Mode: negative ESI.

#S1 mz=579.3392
57.0345 <0.048> = C3H5O-; 59.0138 <0.303> = C2H3O2-; 61.9883 <0.033>; 71.0139 <0.117> = C3H3O2-
73.0296 <0.130> = C3H5O2-; 85.0297 <0.037>; 87.0088 <0.025>; 89.0246 <0.033>
101.0245 <0.061> = C4H5O3-; 113.0246 <0.044> = C5H5O3-; 153.0195 <0.029>; 183.1395 <0.026>
185.1182 <0.040> = C10H17O3-; 329.2342 <0.025>; 357.2646 <0.142> = C20H37O5-; 375.2751 <0.991> = C20H39O6-
376.2784 <0.064>; 389.2904 <0.037>; 417.2845 <0.044>; 519.3173 <0.085> = C26H47O10-
537.3276 <0.140> = C26H49O11-; 579.3375 <1.000> = C28H51O12- precursor
Interpretation: The ion is C28H51O12-. CE 27.5.

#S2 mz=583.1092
71.0138 <0.259> = C3H3O2-; 109.0295 <0.092> = C6H5O2-; 115.0037 <0.581> = C4H3O4-; 123.0450 <0.071> = C7H7O2-
133.0143 <0.900> = C4H5O5-; 161.0242 <0.058> = C9H5O3-; 174.0322 <0.054>; 175.0400 <0.147> = C10H7O3-
189.0557 <0.169> = C11H9O3-; 217.0502 <0.062> = C12H9O4-; 243.0298 <0.140> = C13H7O5-; 253.0509 <0.087> = C15H9O4-
257.0455 <0.172> = C14H9O5-; 259.0619 <0.054> = C14H11O5-; 261.0759 <0.054>; 271.0611 <0.223> = C15H11O5-
297.0403 <0.203> = C16H9O6-; 299.0569 <0.063> = C16H11O6-; 405.0950 <0.053>; 423.1085 <1.000> = C23H19O8-
424.1116 <0.079>; 449.0860 <0.064>
Interpretation: Likely formula C28H24O14 ([M-H]-, ion C28H23O14-). CE 27.5.

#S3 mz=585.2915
57.0345 <0.186> = C3H5O-; 59.0138 <1.000> = C2H3O2-; 61.9883 <0.058>; 71.0138 <0.201> = C3H3O2-
73.0295 <0.092> = C3H5O2-; 83.0139 <0.032> = C4H3O2-; 85.0294 <0.082> = C4H5O2-; 87.0088 <0.020> = C3H3O3-
89.0243 <0.095> = C3H5O3-; 96.9601 <0.032>; 99.0452 <0.231>; 101.0244 <0.170> = C4H5O3-
113.0245 <0.072> = C5H5O3-; 116.9286 <0.080>; 119.0351 <0.033> = C4H7O4-; 125.0242 <0.102> = C6H5O3-
161.0456 <0.024> = C6H9O5-; 177.0188 <0.021>; 337.2382 <0.025>; 541.3018 <0.625> = C28H45O10-
542.3044 <0.059>
Interpretation: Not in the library, but it fragments like a known compound (C=C1C(OC2OC(CO)C(O)C(O)C2O)CC2C(C)(C)C(O)CCC2(C)C1CCC(C)=CCOC(=O)CC(=O)O) offset by +15.9949 = +O. 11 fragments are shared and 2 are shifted. That gives C29H46O12 ([M-H]-). The link is tentative. CE 27.5.

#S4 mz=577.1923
59.0137 <0.042> = C2H3O2-; 87.0450 <0.020>; 117.0348 <0.038>; 137.0972 <0.027>
145.0296 <0.032>; 146.0380 <0.023>; 155.1077 <0.148> = C9H15O2-; 161.0243 <0.022>
173.0243 <0.187>; 174.0321 <1.000> = C10H6O3-•; 175.0364 <0.033>; 189.0556 <0.916> = C11H9O3-
190.0587 <0.032>; 199.0974 <0.133> = C10H15O4-; 201.0191 <0.594>; 233.0453 <0.972> = C12H9O5-
234.0494 <0.038>; 241.1078 <0.039>; 281.0445 <0.024>; 283.1185 <0.026>
577.1944 <0.027> = C28H33O13- precursor
Interpretation: Likely formula C28H34O13 ([M-H]-, ion C28H33O13-). CE 27.5.

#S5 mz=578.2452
57.0345 <0.611> = C3H5O-; 59.0138 <1.000> = C2H3O2-; 61.9883 <0.985>; 69.0346 <0.061> = C4H5O-
71.0138 <0.351> = C3H3O2-; 73.0294 <0.311> = C3H5O2-; 85.0294 <0.165> = C4H5O2-; 89.0244 <0.192> = C3H5O3-
99.0451 <0.592> = C5H7O2-; 101.0243 <0.418> = C4H5O3-; 113.0243 <0.330> = C5H5O3-; 119.0349 <0.091> = C4H7O4-
125.0242 <0.355> = C6H5O3-; 143.0348 <0.096> = C6H7O4-; 149.0453 <0.061> = C5H9O5-; 161.0455 <0.108> = C6H9O5-
177.0192 <0.075> = C9H5O4-; 515.2490 <0.062>; 518.3060 <0.169>; 519.3165 <0.118>
536.3131 <0.062>; 537.3249 <0.081>
Interpretation: Best ion formula, uncertain: C25H40NO14-. CE 27.5.

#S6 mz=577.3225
59.0138 <0.182> = C2H3O2-; 71.0138 <0.088> = C3H3O2-; 73.0295 <0.046> = C3H5O2-; 83.0139 <0.016> = C4H3O2-
85.0294 <0.033> = C4H5O2-; 87.0088 <0.025> = C3H3O3-; 89.0245 <0.028> = C3H5O3-; 101.0244 <0.053> = C4H5O3-
113.0245 <0.027> = C5H5O3-; 125.0240 <0.011> = C6H5O3-; 125.0970 <0.012> = C8H13O-; 171.1026 <0.033> = C9H15O3-
215.1285 <0.021> = C11H19O4-; 337.2379 <0.010>; 343.2486 <0.011> = C19H35O5-; 355.2488 <0.087> = C20H35O5-
373.2593 <0.160> = C20H37O6-; 517.3013 <0.113> = C26H45O10-; 518.3051 <0.013>; 535.3122 <0.171> = C26H47O11-
536.3133 <0.016>; 577.3224 <1.000> = C28H49O12- precursor
Interpretation: The ion is C28H49O12-. CE 27.5.

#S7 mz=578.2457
57.0345 <0.397> = C3H5O-; 59.0138 <0.850> = C2H3O2-; 61.9883 <1.000>; 71.0138 <0.178> = C3H3O2-
73.0296 <0.142> = C3H5O2-; 85.0296 <0.093> = C4H5O2-; 89.0245 <0.068> = C3H5O3-; 99.0452 <0.563> = C5H7O2-
101.0245 <0.191> = C4H5O3-; 113.0247 <0.092> = C5H5O3-; 125.0246 <0.237> = C6H5O3-; 143.0347 <0.030>
161.0453 <0.044> = C6H9O5-; 371.2072 <0.085> = C19H31O7-; 374.2610 <0.037>; 413.2178 <0.102> = C21H33O8-
515.2503 <0.161>; 517.3036 <0.035>; 518.3046 <0.097>; 519.3175 <0.032>
535.3123 <0.033>; 536.3154 <0.031>
Interpretation: Best ion formula, uncertain: C25H40NO14-. CE 27.5.

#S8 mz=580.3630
59.0138 <0.209> = C2H3O2-; 61.9883 <0.386>; 63.9925 <0.042>; 71.0137 <0.066> = C3H3O2-
78.9590 <0.206> = O3P-; 78.9858 <0.036>; 79.9574 <0.063>; 80.9651 <0.426>
94.9809 <0.106>; 101.0243 <0.022>; 122.9756 <0.030>; 148.9912 <0.045>
152.9858 <0.035>; 152.9960 <0.036>; 164.9863 <0.061>; 168.0428 <0.030>
224.0690 <0.076> = C7H15NO5P-; 225.0069 <0.083>; 281.2483 <1.000> = C18H33O2-; 282.2517 <0.046>
506.3247 <0.584> = C25H49NO7P-; 507.3280 <0.047>
Interpretation: The ion is C28H55NO9P-. Likely class: Glycerophospholipids. CE 27.5.

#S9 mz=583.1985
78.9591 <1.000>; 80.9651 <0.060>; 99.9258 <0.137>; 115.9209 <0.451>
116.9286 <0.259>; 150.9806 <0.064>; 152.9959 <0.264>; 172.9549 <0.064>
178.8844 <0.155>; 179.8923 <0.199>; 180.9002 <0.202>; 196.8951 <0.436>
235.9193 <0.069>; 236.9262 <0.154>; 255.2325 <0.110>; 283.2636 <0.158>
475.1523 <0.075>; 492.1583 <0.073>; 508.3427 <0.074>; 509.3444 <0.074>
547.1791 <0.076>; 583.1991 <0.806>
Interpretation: Unassigned. CE 27.5.

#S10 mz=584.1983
59.0137 <0.050> = C2H3O2-; 61.9883 <1.000>; 115.0034 <0.026>; 133.0148 <0.025>
335.0198 <0.042>; 424.1113 <0.054> = C15H22NO13-
Interpretation: Precursor ion composition C26H34NO14-; no structure assigned. CE 27.5.

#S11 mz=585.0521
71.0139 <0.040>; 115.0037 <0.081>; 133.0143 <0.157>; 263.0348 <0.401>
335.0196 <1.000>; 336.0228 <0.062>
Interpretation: Not annotated. CE 27.5.

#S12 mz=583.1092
71.0138 <0.307> = C3H3O2-; 96.9599 <0.057>; 109.0296 <0.118> = C6H5O2-; 115.0037 <0.671> = C4H3O4-
123.0448 <0.074> = C7H7O2-; 133.0143 <0.953> = C4H5O5-; 135.0450 <0.066> = C8H7O2-; 175.0399 <0.177> = C10H7O3-
189.0555 <0.090> = C11H9O3-; 199.0394 <0.069>; 217.0497 <0.055>; 231.0286 <0.055>
243.0297 <0.093> = C13H7O5-; 253.0500 <0.095>; 257.0451 <0.099> = C14H9O5-; 259.0605 <0.057>
271.0607 <0.158>; 297.0399 <0.193>; 405.0959 <0.064>; 423.1082 <1.000> = C23H19O8-
424.1116 <0.072>; 449.0879 <0.096> = C24H17O9-
Interpretation: Likely formula C28H24O14 ([M-H]-, ion C28H23O14-). CE 27.5.

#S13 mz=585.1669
87.0087 <1.000> = C3H3O3-; 93.0344 <0.036>; 111.0452 <0.111> = C6H7O2-; 243.0509 <0.131> = C10H11O7-
Interpretation: Best ion formula, uncertain: C22H33O18-. CE 27.5.

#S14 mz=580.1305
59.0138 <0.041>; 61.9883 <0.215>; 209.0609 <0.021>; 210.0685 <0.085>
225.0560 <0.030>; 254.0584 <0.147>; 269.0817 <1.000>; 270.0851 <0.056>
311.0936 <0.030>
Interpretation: No confident match or formula. CE 27.5.

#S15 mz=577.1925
59.0138 <0.055> = C2H3O2-; 87.0451 <0.051> = C4H7O2-; 137.0971 <0.036>; 146.0375 <0.032>
155.1078 <0.163> = C9H15O2-; 173.0245 <0.279>; 174.0322 <0.903> = C10H6O3-•; 175.0382 <0.041>
181.0874 <0.022>; 189.0202 <0.030>; 189.0557 <0.478> = C11H9O3-; 199.0976 <0.298> = C10H15O4-
218.0219 <0.039>; 233.0454 <1.000> = C12H9O5-; 234.0488 <0.032>; 241.1080 <0.084> = C12H17O5-
253.1083 <0.026>; 283.1187 <0.153> = C14H19O6-; 343.1395 <0.111> = C16H23O8-; 577.1926 <0.072> = C28H33O13- precursor
Interpretation: Likely formula C28H34O13 ([M-H]-, ion C28H33O13-). CE 27.5.

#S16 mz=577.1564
59.0138 <0.364> = C2H3O2-; 71.0139 <0.089> = C3H3O2-; 73.0294 <0.038>; 85.0296 <0.055> = C4H5O2-
89.0245 <0.047> = C3H5O3-; 101.0243 <0.039> = C4H5O3-; 117.0346 <0.074> = C8H5O-; 175.0036 <0.103>
269.0455 <0.090> = C15H9O5-; 281.0457 <0.076> = C16H9O5-; 282.0530 <0.075>; 283.0613 <0.086> = C16H11O5-
293.0456 <0.959> = C17H9O5-; 294.0493 <0.058>; 295.0611 <0.046> = C17H11O5-; 311.0560 <0.123> = C17H11O6-
323.0558 <0.110> = C18H11O6-; 341.0669 <0.077> = C18H13O7-; 413.0877 <0.452> = C21H17O9-; 414.0901 <0.037>
457.1142 <0.071> = C23H21O10-; 577.1563 <1.000> = C27H29O14- precursor
Interpretation: [M-H]- of C27H30O14: Vitexin-2''-O-rhamnoside, CC1OC(OC2C(c3c(O)cc(O)c4c(=O)cc(-c5ccc(O)cc5)oc34)OC(CO)C(O)C2O)C(O)C(O)C1O, or an isomer much like it. CE 27.5.
Candidates for C27H30O14 [M-H]-, with the chance of each: Vitexin-2''-O-rhamnoside, CC1OC(OC2C(c3c(O)cc(O)c4c(=O)cc(-c5ccc(O)cc5)oc34)OC(CO)C(O)C2O)C(O)C(O)C1O (49%); CC1OC(Oc2ccccc2-c2cc(=O)c3c(O)cc(O)c(C4OC(CO)C(O)C(O)C4O)c3o2)C(O)C(O)C1O (3%); other (48%)

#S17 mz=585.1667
87.0087 <1.000> = C3H3O3-; 93.0344 <0.049> = C6H5O-; 111.0452 <0.109> = C6H7O2-; 243.0507 <0.152> = C10H11O7-
Interpretation: Best ion formula, uncertain: C22H33O18-. CE 27.5.

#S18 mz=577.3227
57.0345 <0.013> = C3H5O-; 59.0138 <0.227> = C2H3O2-; 71.0138 <0.094> = C3H3O2-; 72.9931 <0.011> = C2HO3-
73.0295 <0.067> = C3H5O2-; 83.0139 <0.016> = C4H3O2-; 85.0295 <0.036> = C4H5O2-; 87.0088 <0.020> = C3H3O3-
89.0245 <0.028> = C3H5O3-; 95.0140 <0.011> = C5H3O2-; 101.0244 <0.051> = C4H5O3-; 113.0245 <0.033> = C5H5O3-
125.0973 <0.018> = C8H13O-; 171.1026 <0.051> = C9H15O3-; 215.1290 <0.011> = C11H19O4-; 343.2492 <0.017> = C19H35O5-
355.2485 <0.055>; 373.2593 <0.183> = C20H37O6-; 517.3016 <0.096> = C26H45O10-; 535.3123 <0.180> = C26H47O11-
536.3167 <0.015>; 577.3226 <1.000> = C28H49O12- precursor
Interpretation: The ion is C28H49O12-. CE 27.5.

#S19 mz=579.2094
59.0138 <0.115> = C2H3O2-; 71.0138 <0.034>; 73.0294 <0.038>; 101.0245 <0.022>
116.9286 <0.022>; 130.0424 <0.022>; 174.0321 <0.204> = C10H6O3-•; 206.0219 <0.123> = C10H6O5-•
229.0867 <1.000> = C14H13O3-; 230.0901 <0.049>; 357.2626 <0.020>; 375.2730 <0.044>
519.3141 <0.027>; 535.3119 <0.025>; 537.1971 <0.024>; 537.3224 <0.039>
Interpretation: Likely formula C28H36O13 ([M-H]-, ion C28H35O13-). Likely class: Coumarins and derivatives. CE 27.5.

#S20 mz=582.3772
59.0138 <0.215>; 71.0137 <0.020>; 78.9591 <0.254> = O3P-; 79.9574 <0.021>
80.9652 <0.162>; 94.9805 <0.029>; 152.9959 <0.045> = C3H6O5P-; 164.9859 <0.024>
168.0429 <0.032> = C4H11NO4P-; 224.0691 <0.081> = C7H15NO5P-; 225.0074 <0.026>; 283.2642 <1.000> = C18H35O2-
284.2673 <0.055>; 508.3405 <0.671> = C25H51NO7P-; 509.3429 <0.061>
Interpretation: Lipid LPC 18:0 (C26H54NO7P, [M+CH3COO]-), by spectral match. (lysophosphatidylcholine). CE 27.5.

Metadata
Species named by the depositors: Ficus carica
Mass spectrometer: Q Exactive
Dataset: Reference metabolome of Ficus carica, several tissues, redundant spectra removed
